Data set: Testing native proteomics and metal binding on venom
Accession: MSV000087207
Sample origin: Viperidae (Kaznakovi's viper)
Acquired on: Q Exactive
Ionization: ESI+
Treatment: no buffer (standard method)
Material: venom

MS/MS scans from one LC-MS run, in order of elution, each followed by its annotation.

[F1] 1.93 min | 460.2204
Trace: [130.106]
Minor: [203.082 [C11H11N2O2+]	222.124 [C11H16N3O2+]	84.081 [C5H10N+]	159.092 [C10H11N2+]	460.219 [C22H30N5O6+ precursor]]
Major: [221.092 [C11H13N2O3+]	175.087 [C10H11N2O+]	240.134 [C11H18N3O3+]]
Dominant: [129.102 [C6H13N2O+]]
Annotation: Likely formula C22H29N5O6 ([M+H]+, ion C22H30N5O6+). Class: Carboxylic acids and derivatives.
Possible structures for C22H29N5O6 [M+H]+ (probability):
NCCCCC(NC(=O)C1CCC(=O)N1)C(=O)NC(Cc1c[nH]c2ccc(O)cc12)C(=O)O (in silico) (0.17)
NCCCCC(NC(=O)C1CCC(=O)N1)C(=O)NC(CC1C(=O)Nc2ccccc21)C(=O)O (in silico) (0.03)
other (0.80)

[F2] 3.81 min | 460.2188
Minor: [84.081 [C5H10N+]	222.124 [C11H16N3O2+]	460.219 [C22H30N5O6+ precursor]	203.082 [C11H11N2O2+]	222.096	130.106]
Major: [175.087 [C10H11N2O+]	240.134 [C11H18N3O3+]]
Dominant: [129.102 [C6H13N2O+]	221.092 [C11H13N2O3+]]
Annotation: Ion formula C22H30N5O6+; adduct and structure open. Class: Carboxylic acids and derivatives.

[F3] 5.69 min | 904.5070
Minor: [283.177	84.081 [C5H10N+]	380.229	115.087 [C5H11N2O+]	279.145]
Major: [70.065 [C4H8N+]	155.082 [C7H11N2O2+]	159.092 [C10H11N2+]]
Dominant: [226.155	129.102 [C6H13N2O+]]
Annotation: Ion formula C45H66N11O9+; adduct and structure open. Class: Carboxylic acids and derivatives.

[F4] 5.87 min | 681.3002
Trace: [130.065 [C9H8N+]]
Minor: [271.148	127.087 [C6H11N2O+]]
Major: [70.065 [C4H8N+]	173.092 [C7H13N2O3+]	116.071 [C5H10NO2+]	159.092 [C10H11N2+]	155.082 [C7H11N2O2+]]
Dominant: [270.145]
Annotation: Ion formula C32H41N8O9+; adduct and structure open. Class: Polypeptides.

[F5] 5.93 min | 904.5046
Minor: [84.081 [C5H10N+]	380.229	127.087 [C6H11N2O+]	279.145]
Major: [70.065 [C4H8N+]	155.082 [C7H11N2O2+]	283.176	159.092 [C10H11N2+]]
Dominant: [226.155	129.102 [C6H13N2O+]]
Annotation: Likely formula C45H65N11O9 ([M+H]+, ion C45H66N11O9+). Class: Carboxylic acids and derivatives.

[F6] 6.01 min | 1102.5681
Minor: [283.177	213.123	155.082 [C7H11N2O2+]	461.287	227.158	115.087 [C5H11N2O+]]
Major: [129.102 [C6H13N2O+]	380.229	159.092 [C10H11N2+]]
Dominant: [226.155]
Annotation: Likely formula C53H75N13O13 ([M+H]+, ion C53H76N13O13+).

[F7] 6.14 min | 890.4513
Minor: [380.230	155.082 [C7H11N2O2+]	283.177	227.158	115.087 [C5H11N2O+]	127.087 [C6H11N2O+]]
Major: [159.092 [C10H11N2+]	70.065 [C4H8N+]	129.102 [C6H13N2O+]]
Dominant: [226.155]
Annotation: Ion formula C43H60N11O10+; adduct and structure open.

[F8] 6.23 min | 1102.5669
Minor: [283.177	213.123	155.082 [C7H11N2O2+]	461.287	115.087 [C5H11N2O+]	890.452]
Major: [129.102 [C6H13N2O+]	380.229	159.092 [C10H11N2+]]
Dominant: [226.155]
Annotation: Likely formula C53H75N13O13 ([M+H]+, ion C53H76N13O13+).

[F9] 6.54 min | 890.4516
Minor: [380.229	155.082 [C7H11N2O2+]	283.177	227.158	115.087 [C5H11N2O+]	127.087 [C6H11N2O+]]
Major: [159.092 [C10H11N2+]	70.065 [C4H8N+]	129.102 [C6H13N2O+]]
Dominant: [226.155]
Annotation: Ion formula C43H60N11O10+; adduct and structure open.

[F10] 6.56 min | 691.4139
Major: [86.097 [C5H12N+]	155.082 [C7H11N2O2+]	213.123	380.229	116.071 [C5H10NO2+]	461.287	236.998]
Dominant: [70.065 [C4H8N+]	226.155 [C11H20N3O2+]	129.102 [C6H13N2O+]]
Annotation: Likely formula C33H54N8O8 ([M+H]+, ion C33H55N8O8+). Class: Polypeptides.
Possible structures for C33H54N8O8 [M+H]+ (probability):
CC(C)C(NC(=O)C(CCCCN)NC(=O)C1CCCN1C(=O)CNC(=O)C1CCCN1)C(=O)N1CCCC1C(=O)N1CCCC1C(=O)O (in silico) (0.21)
other (0.79)

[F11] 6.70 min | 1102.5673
Minor: [283.177	213.123 [C10H17N2O3+]	155.082 [C7H11N2O2+]	461.287	115.087 [C5H11N2O+]	227.158]
Major: [129.102 [C6H13N2O+]	380.229	159.092 [C10H11N2+]]
Dominant: [226.155]
Annotation: Likely formula C53H75N13O13 ([M+H]+, ion C53H76N13O13+).

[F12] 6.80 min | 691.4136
Minor: [236.998]
Major: [129.102 [C6H13N2O+]	155.082 [C7H11N2O2+]	380.230	213.124 [C10H17N2O3+]	283.177	461.287	479.298]
Dominant: [226.155 [C11H20N3O2+]	70.065 [C4H8N+]]
Annotation: Likely formula C33H54N8O8 ([M+H]+, ion C33H55N8O8+). Class: Polypeptides.
Possible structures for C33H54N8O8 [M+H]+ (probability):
CC(C)C(NC(=O)C(CCCCN)NC(=O)C1CCCN1C(=O)CNC(=O)C1CCCN1)C(=O)N1CCCC1C(=O)N1CCCC1C(=O)O (in silico) (0.21)
other (0.79)

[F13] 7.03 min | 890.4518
Minor: [380.229	155.082 [C7H11N2O2+]	283.177	227.158	115.087 [C5H11N2O+]	127.087 [C6H11N2O+]]
Major: [159.092 [C10H11N2+]	70.065 [C4H8N+]	129.102 [C6H13N2O+]]
Dominant: [226.155]
Annotation: Ion formula C43H60N11O10+; adduct and structure open.

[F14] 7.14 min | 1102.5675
Minor: [283.177	213.124 [C10H17N2O3+]	155.082 [C7H11N2O2+]	461.287	227.158	115.087 [C5H11N2O+]]
Major: [129.102 [C6H13N2O+]	380.230	159.092 [C10H11N2+]]
Dominant: [226.155]
Annotation: Likely formula C53H75N13O13 ([M+H]+, ion C53H76N13O13+).

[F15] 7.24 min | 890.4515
Minor: [380.229	155.082 [C7H11N2O2+]	283.177	227.158	115.087 [C5H11N2O+]	127.087 [C6H11N2O+]]
Major: [159.092 [C10H11N2+]	70.065 [C4H8N+]	129.102 [C6H13N2O+]]
Dominant: [226.155]
Annotation: Ion formula C43H60N11O10+; adduct and structure open.

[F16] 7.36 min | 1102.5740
Minor: [213.123 [C10H17N2O3+]	283.177	155.082 [C7H11N2O2+]	115.087 [C5H11N2O+]	461.287	227.159]
Major: [129.102 [C6H13N2O+]	380.229	159.092 [C10H11N2+]]
Dominant: [226.155]
Annotation: Likely formula C53H75N13O13 ([M+H]+, ion C53H76N13O13+).

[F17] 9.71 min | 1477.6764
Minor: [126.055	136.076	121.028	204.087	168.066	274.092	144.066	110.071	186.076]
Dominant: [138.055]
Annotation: No confident match or formula.

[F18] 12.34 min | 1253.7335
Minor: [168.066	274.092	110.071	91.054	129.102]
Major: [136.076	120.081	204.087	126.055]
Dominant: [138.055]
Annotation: Unknown.

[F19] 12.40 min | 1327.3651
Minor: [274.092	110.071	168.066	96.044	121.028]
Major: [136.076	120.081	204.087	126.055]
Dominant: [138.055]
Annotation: No annotation.

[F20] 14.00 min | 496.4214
Trace: [284.179	130.086]
Minor: [177.112]
Major: [283.175 [C12H27O7+]]
Dominant: [89.060	133.086]
Annotation: Likely formula C26H54O7 ([M+NH4]+, ion C26H58NO7+). Class: Organooxygen compounds.
Possible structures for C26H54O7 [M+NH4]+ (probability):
3,6,9,12,15,18-Hexaoxadotriacontan-1-ol, CCCCCCCCCCCCCCOCCOCCOCCOCCOCCOCCO (0.30)
CCCCCCCCCCCCC(C)OCCOCCOCCOCCOCCOCCO (in silico) (0.07)
other (0.63)

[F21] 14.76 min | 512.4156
Minor: [177.112 [C8H17O4+]]
Major: [327.202 [C14H31O8+]]
Dominant: [89.060 [C4H9O2+]	133.086 [C6H13O3+]]
Annotation: Likely formula C26H54O8 ([M+NH4]+, ion C26H58NO8+). Class: Organooxygen compounds.
Possible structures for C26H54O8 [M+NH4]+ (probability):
Dodecylheptaglycol, CCCCCCCCCCCCOCCOCCOCCOCCOCCOCCOCCO (0.30)
CCCCCCCCCCC(C)OCCOCCOCCOCCOCCOCCOCCO (in silico) (0.05)
other (0.65)

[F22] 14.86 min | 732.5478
Minor: [57.070 [C4H9+]	71.086 [C5H11+]	184.073	85.101 [C6H13+]	87.044 [C4H7O2+]	177.112 [C8H17O4+]	117.091 [C6H13O2+]	73.065 [C4H9O+]]
Major: [133.086 [C6H13O3+]]
Dominant: [89.060 [C4H9O2+]]
Annotation: Likely formula C36H74O13 ([M+NH4]+, ion C36H78NO13+). Class: Organooxygen compounds.
Possible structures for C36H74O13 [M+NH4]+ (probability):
CCCCCCCCCCCCOCCOCCOCCOCCOCCOCCOCCOCCOCCOCCOCCOCCO (0.46)
other (0.54)

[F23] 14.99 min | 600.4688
Minor: [57.070 [C4H9+]	71.086 [C5H11+]	85.101 [C6H13+]	177.112 [C8H17O4+]	87.044 [C4H7O2+]	73.065 [C4H9O+]	117.091 [C6H13O2+]]
Major: [133.086 [C6H13O3+]]
Dominant: [89.060 [C4H9O2+]]
Annotation: [M+NH4]+, C30H62O10, CCCCCCCCCCCCOCCOCCOCCOCCOCCOCCOCCOCCOCCO, Polidocanol [level 2] Chain, branch and double-bond positions are not determined. Belongs to Organic oxygen compounds / Organooxygen compounds.

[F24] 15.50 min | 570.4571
Trace: [87.044 [C4H7O2+]]
Minor: [371.228 [C16H35O9+]	177.112 [C8H17O4+]]
Dominant: [89.060 [C4H9O2+]	133.086 [C6H13O3+]]
Annotation: Likely formula C29H60O9 ([M+NH4]+, ion C29H64NO9+). Class: Organooxygen compounds.
Possible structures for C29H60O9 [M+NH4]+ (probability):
CCCCCCCCCCCC(C)OCCOCCOCCOCCOCCOCCOCCOCCO (0.26)
CCCCCCCCCCCCCOCCOCCOCCOCCOCCOCCOCCOCCO (0.14)
CCCCCCCCCCC(CC)OCCOCCOCCOCCOCCOCCOCCOCCO (in silico) (0.04)
CCCCCCC(CCCCCC)OCCOCCOCCOCCOCCOCCOCCOCCO (in silico) (0.03)
other (0.53)

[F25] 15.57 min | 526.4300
Trace: [328.205]
Minor: [177.112]
Major: [327.202 [C14H31O8+]]
Dominant: [89.060	133.086]
Annotation: Likely formula C27H56O8 ([M+NH4]+, ion C27H60NO8+). Class: Organooxygen compounds.
Possible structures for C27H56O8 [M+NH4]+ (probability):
CCCCCCCCCCCCCOCCOCCOCCOCCOCCOCCOCCO (0.19)
CCCCCCCCCCCC(C)OCCOCCOCCOCCOCCOCCOCCO (in silico) (0.10)
other (0.71)
